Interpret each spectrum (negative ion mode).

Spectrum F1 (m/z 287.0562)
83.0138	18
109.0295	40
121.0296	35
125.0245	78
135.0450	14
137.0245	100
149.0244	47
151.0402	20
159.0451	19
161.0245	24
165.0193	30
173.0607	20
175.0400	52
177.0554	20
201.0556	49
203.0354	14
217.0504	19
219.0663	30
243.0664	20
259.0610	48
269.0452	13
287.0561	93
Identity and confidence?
Level 3: related to the [M-H]- ion of 3`,4,4`,5,7-Pentahydroxyflavan, Oc1cc(O)c2c(c1)OC(c1ccc(O)c(O)c1)CC2O, with -H2 (-2.0157 Da). (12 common, 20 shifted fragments) Formula C15H12O6, [M-H]-. The scaffold is a hypothesis. Energy setting: 27.5.
Fragment ions: 83.0138 C4H3O2- | 109.0295 C6H5O2- (C9H6O4 lost) | 121.0296 C7H5O2- (C8H6O4 lost) | 125.0245 C6H5O3- (C9H6O3 lost) | 137.0245 C7H5O3- (C8H6O3 lost) | 149.0244 C8H5O3- (C7H6O3 lost) | 151.0402 C8H7O3- (C7H4O3 lost) | 159.0451 C10H7O2- (C5H4O4 lost) | 161.0245 C9H5O3- (C6H6O3 lost) | 165.0193 C8H5O4- (C7H6O2 lost) | 173.0607 C11H9O2- (C4H2O4 lost) | 175.0400 C10H7O3- (C5H4O3 lost) | 201.0556 C12H9O3- (C3H2O3 lost) | 203.0354 C11H7O4- (C4H4O2 lost) | 243.0664 C14H11O4- (CO2 lost) | 269.0452 C15H9O5- (H2O lost) | 287.0561 precursor

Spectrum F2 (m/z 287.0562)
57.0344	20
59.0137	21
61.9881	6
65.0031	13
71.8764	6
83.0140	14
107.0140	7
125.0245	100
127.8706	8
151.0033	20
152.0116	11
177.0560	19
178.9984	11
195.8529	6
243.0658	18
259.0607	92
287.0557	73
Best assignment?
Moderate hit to Dihydrokaempferol, O=C1c2c(O)cc(O)cc2OC(c2ccc(O)cc2)C1O; C15H12O6 as [M-H]-. The formula is firmer than the structure. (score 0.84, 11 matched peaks). Energy setting: 27.5.
Fragment ions: 57.0344 C3H5O- | 65.0031 C4HO- | 83.0140 C4H3O2- | 125.0245 C6H5O3- (C9H6O3 lost) | 152.0116 C7H4O4-• | 243.0658 C14H11O4- (CO2 lost) | 259.0607 C14H11O5- (CO lost) | 287.0557 precursor

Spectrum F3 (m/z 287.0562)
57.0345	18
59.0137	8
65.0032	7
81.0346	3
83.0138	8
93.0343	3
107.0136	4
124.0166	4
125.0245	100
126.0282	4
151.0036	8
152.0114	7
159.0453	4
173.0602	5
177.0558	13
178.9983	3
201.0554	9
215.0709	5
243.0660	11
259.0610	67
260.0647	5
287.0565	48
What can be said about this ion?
[M-H]- of Dihydrokaempferol (C15H12O6); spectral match. O=C1c2c(O)cc(O)cc2OC(c2ccc(O)cc2)C1O The isomer Maesopsin (O=C1c2c(O)cc(O)cc2OC1(O)Cc1ccc(O)cc1) fits about as well. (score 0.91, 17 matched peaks). Energy setting: 27.5.
Fragment ions: 57.0345 C3H5O- | 65.0032 C4HO- | 83.0138 C4H3O2- | 125.0245 C6H5O3- (C9H6O3 lost) | 173.0602 C11H9O2- (C4H2O4 lost) | 201.0554 C12H9O3- (C3H2O3 lost) | 215.0709 C13H11O3- (C2O3 lost) | 243.0660 C14H11O4- (CO2 lost) | 259.0610 C14H11O5- (CO lost) | 287.0565 precursor

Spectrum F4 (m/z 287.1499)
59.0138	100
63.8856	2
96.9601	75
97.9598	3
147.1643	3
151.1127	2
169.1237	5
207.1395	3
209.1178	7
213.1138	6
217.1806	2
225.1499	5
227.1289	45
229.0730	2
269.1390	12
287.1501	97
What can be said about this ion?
The ion is C14H23O6-. Energy setting: 27.5.
Fragment ions: 59.0138 C2H3O2- | 169.1237 C10H17O2- (C4H6O4 lost) | 209.1178 C12H17O3- (C2H6O3 lost) | 213.1138 C11H17O4- (C3H6O2 lost) | 225.1499 C13H21O3- (CH2O3 lost) | 227.1289 C12H19O4- (C2H4O2 lost) | 269.1390 C14H21O5- (H2O lost) | 287.1501 precursor

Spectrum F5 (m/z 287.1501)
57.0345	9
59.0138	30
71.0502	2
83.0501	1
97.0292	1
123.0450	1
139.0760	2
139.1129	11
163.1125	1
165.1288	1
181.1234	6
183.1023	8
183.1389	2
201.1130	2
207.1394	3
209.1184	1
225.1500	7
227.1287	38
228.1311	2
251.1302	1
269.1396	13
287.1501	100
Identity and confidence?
The ion is C14H23O6-. Energy setting: 27.5.
Fragment ions: 57.0345 C3H5O- | 59.0138 C2H3O2- | 71.0502 C4H7O- | 139.0760 C8H11O2- (C6H12O4 lost) | 139.1129 C9H15O- (C5H8O5 lost) | 181.1234 C11H17O2- (C3H6O4 lost) | 183.1023 C10H15O3- (C4H8O3 lost) | 183.1389 C11H19O2- (C3H4O4 lost) | 201.1130 C10H17O4- (C4H6O2 lost) | 207.1394 C13H19O2- (CH4O4 lost) | 225.1500 C13H21O3- (CH2O3 lost) | 227.1287 C12H19O4- (C2H4O2 lost) | 269.1396 C14H21O5- (H2O lost) | 287.1501 precursor

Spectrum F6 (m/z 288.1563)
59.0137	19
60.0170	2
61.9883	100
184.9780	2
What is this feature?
The ion is C12H22N3O5-. Energy setting: 27.5.
Fragment ions: 59.0137 C2H3O2-

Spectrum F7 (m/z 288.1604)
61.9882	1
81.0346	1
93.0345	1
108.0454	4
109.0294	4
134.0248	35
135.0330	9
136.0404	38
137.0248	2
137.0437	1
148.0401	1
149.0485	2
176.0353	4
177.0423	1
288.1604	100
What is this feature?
Likely formula C17H23NO3 ([M-H]-, ion C17H22NO3-). Energy setting: 27.5.
Fragment ions: 93.0345 C6H5O- (C11H17NO2 lost) | 108.0454 C6H6NO- (C11H16O2 lost) | 109.0294 C6H5O2- (C11H17NO lost) | 134.0248 C7H4NO2- (C10H18O lost) | 135.0330 C7H5NO2-• | 136.0404 C7H6NO2- (C10H16O lost) | 137.0248 C7H5O3- (C10H17N lost) | 176.0353 C9H6NO3- (C8H16 lost) | 288.1604 precursor

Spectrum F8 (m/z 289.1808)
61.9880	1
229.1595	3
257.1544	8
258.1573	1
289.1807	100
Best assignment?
The ion is C18H25O3-. Energy setting: 27.5.
Fragment ions: 229.1595 C16H21O- (C2H4O2 lost) | 257.1544 C17H21O2- (CH4O lost) | 289.1807 precursor

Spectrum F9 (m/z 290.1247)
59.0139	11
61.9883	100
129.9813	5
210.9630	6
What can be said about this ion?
The ion is C12H20NO7-. Energy setting: 27.5.
Fragment ions: 59.0139 C2H3O2-

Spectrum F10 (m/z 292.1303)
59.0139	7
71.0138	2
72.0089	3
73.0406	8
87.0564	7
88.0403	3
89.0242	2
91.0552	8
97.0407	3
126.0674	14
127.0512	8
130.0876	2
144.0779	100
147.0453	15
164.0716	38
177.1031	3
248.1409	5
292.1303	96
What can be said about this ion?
The ion is C14H18N3O4-. Likely class: Carboxylic acids and derivatives. Energy setting: 27.5.
Fragment ions: 59.0139 C2H3O2- | 73.0406 C2H5N2O- | 87.0564 C3H7N2O- | 91.0552 C7H7- | 126.0674 C5H8N3O- (C9H10O3 lost) | 127.0512 C5H7N2O2- (C9H11NO2 lost) | 144.0779 C5H10N3O2- (C9H8O2 lost) | 147.0453 C9H7O2- (C5H11N3O2 lost) | 164.0716 C9H10NO2- (C5H8N2O2 lost) | 248.1409 C13H18N3O2- (CO2 lost) | 292.1303 precursor

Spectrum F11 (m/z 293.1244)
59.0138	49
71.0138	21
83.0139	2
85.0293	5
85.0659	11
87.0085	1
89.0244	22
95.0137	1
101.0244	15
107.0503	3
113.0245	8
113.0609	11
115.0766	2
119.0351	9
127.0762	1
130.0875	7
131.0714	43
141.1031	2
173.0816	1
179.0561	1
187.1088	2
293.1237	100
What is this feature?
The ion is C12H21O8-. Energy setting: 27.5.
Fragment ions: 59.0138 C2H3O2- | 71.0138 C3H3O2- | 85.0293 C4H5O2- | 85.0659 C5H9O- | 89.0244 C3H5O3- | 101.0244 C4H5O3- (C8H16O5 lost) | 107.0503 C7H7O- (C5H14O7 lost) | 113.0245 C5H5O3- (C7H16O5 lost) | 113.0609 C6H9O2- (C6H12O6 lost) | 119.0351 C4H7O4- (C8H14O4 lost) | 131.0714 C6H11O3- (C6H10O5 lost) | 293.1237 precursor

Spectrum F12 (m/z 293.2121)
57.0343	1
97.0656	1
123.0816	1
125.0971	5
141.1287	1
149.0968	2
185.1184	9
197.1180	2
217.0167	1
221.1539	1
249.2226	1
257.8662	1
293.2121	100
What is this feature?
[M-H]- of C18H30O3. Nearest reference: FA 18:3;O; the fit is partial. Only the carbons, unsaturation and extra oxygens of the chain are known. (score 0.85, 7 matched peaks). Energy setting: 27.5.
Fragment ions: 125.0971 C8H13O- (C10H16O2 lost) | 141.1287 C9H17O- (C9H12O2 lost) | 149.0968 C10H13O- (C8H16O2 lost) | 185.1184 C10H17O3- (C8H12 lost) | 197.1180 C11H17O3- (C7H12 lost) | 249.2226 C17H29O- (CO2 lost) | 293.2121 precursor

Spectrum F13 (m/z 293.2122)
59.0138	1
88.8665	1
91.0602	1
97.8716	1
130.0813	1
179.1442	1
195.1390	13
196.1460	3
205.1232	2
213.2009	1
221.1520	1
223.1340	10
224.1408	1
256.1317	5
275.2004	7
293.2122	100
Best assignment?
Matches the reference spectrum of FA 18:3;O: C18H30O3, ion [M-H]-. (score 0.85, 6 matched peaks). Energy setting: 27.5.
Fragment ions: 59.0138 C2H3O2- | 179.1442 C12H19O- (C6H10O2 lost) | 195.1390 C12H19O2- (C6H10O lost) | 223.1340 C13H19O3- (C5H10 lost) | 293.2122 precursor

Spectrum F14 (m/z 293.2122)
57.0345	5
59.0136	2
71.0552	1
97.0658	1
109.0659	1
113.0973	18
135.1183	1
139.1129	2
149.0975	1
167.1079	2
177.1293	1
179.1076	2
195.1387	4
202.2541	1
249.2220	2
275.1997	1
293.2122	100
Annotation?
Level 3: C18H30O3 | [M-H]- | FA 18:3;O or isomer. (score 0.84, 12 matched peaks). Energy setting: 27.5.
Fragment ions: 57.0345 C3H5O- | 59.0136 C2H3O2- | 109.0659 C7H9O- (C11H20O2 lost) | 113.0973 C7H13O- (C11H16O2 lost) | 135.1183 C10H15- (C8H14O3 lost) | 139.1129 C9H15O- (C9H14O2 lost) | 167.1079 C10H15O2- (C8H14O lost) | 177.1293 C12H17O- (C6H12O2 lost) | 179.1076 C11H15O2- (C7H14O lost) | 195.1387 C12H19O2- (C6H10O lost) | 249.2220 C17H29O- (CO2 lost) | 293.2122 precursor

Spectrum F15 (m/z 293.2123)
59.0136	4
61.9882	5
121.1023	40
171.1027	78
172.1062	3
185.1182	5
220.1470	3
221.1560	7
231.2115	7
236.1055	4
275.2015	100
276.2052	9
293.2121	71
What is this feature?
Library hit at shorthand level: FA 18:3;O | C18H30O3 | [M-H]-. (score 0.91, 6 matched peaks). Energy setting: 27.5.
Fragment ions: 59.0136 C2H3O2- | 121.1023 C9H13- (C9H16O3 lost) | 171.1027 C9H15O3- (C9H14 lost) | 185.1182 C10H17O3- (C8H12 lost) | 231.2115 C17H27- (CH2O3 lost) | 275.2015 C18H27O2- (H2O lost) | 293.2121 precursor

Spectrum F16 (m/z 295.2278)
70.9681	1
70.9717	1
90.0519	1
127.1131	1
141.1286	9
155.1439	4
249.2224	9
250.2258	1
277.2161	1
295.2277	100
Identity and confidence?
FA 18:2;O, C18H32O3, [M-H]- (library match). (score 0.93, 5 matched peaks). Energy setting: 27.5.
Fragment ions: 127.1131 C8H15O- (C10H16O2 lost) | 141.1286 C9H17O- (C9H14O2 lost) | 155.1439 C10H19O- (C8H12O2 lost) | 249.2224 C17H29O- (CH2O2 lost) | 295.2277 precursor

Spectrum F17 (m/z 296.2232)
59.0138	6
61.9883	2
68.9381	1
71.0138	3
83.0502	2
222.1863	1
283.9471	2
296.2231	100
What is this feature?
The ion is C17H30NO3-. Energy setting: 27.5.
Fragment ions: 59.0138 C2H3O2- | 71.0138 C3H3O2- | 83.0502 C5H7O- | 222.1863 C14H24NO- (C3H6O2 lost) | 296.2231 precursor

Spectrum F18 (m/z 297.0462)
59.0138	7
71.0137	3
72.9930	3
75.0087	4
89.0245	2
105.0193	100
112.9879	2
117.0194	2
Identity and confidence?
Likely formula C9H14O11 ([M-H]-, ion C9H13O11-). Energy setting: 27.5.
Fragment ions: 59.0138 C2H3O2- | 105.0193 C3H5O4- (C6H8O7 lost)

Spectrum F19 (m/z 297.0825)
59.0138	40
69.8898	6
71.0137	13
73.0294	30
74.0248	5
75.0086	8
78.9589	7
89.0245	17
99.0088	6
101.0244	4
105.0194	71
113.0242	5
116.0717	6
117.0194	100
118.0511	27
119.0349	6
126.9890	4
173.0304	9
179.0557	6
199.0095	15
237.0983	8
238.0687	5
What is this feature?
Likely formula C10H18O10 ([M-H]-, ion C10H17O10-). Energy setting: 27.5.
Fragment ions: 59.0138 C2H3O2- | 71.0137 C3H3O2- | 73.0294 C3H5O2- | 75.0086 C2H3O3- | 89.0245 C3H5O3- | 99.0088 C4H3O3- (C6H14O7 lost) | 101.0244 C4H5O3- (C6H12O7 lost) | 105.0194 C3H5O4- (C7H12O6 lost) | 113.0242 C5H5O3- (C5H12O7 lost) | 117.0194 C4H5O4- (C6H12O6 lost) | 119.0349 C4H7O4- (C6H10O6 lost) | 173.0304 C3H9O8- (C7H8O2 lost) | 179.0557 C6H11O6- (C4H6O4 lost) | 199.0095 C4H7O9- (C6H10O lost)
Ranked candidates for C10H18O10 [M-H]-: O=C(O)CCC(=O)OC(O)C(O)C(O)C(O)C(O)CO 32% | something else 68%

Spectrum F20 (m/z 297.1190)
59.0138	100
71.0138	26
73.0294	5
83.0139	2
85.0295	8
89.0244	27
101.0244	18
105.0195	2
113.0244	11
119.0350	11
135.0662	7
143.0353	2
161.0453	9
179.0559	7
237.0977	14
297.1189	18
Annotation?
The ion is C11H21O9-. Energy setting: 27.5.
Fragment ions: 59.0138 C2H3O2- | 71.0138 C3H3O2- | 73.0294 C3H5O2- | 85.0295 C4H5O2- | 89.0244 C3H5O3- | 101.0244 C4H5O3- (C7H16O6 lost) | 113.0244 C5H5O3- (C6H16O6 lost) | 119.0350 C4H7O4- (C7H14O5 lost) | 135.0662 C5H11O4- (C6H10O5 lost) | 161.0453 C6H9O5- (C5H12O4 lost) | 179.0559 C6H11O6- (C5H10O3 lost) | 237.0977 C9H17O7- (C2H4O2 lost) | 297.1189 precursor

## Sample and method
Organism listed for the study: Pinellia ternata
Instrument: Q Exactive
Study: Reference metabolome of Pinellia ternata, several tissues, redundant spectra removed
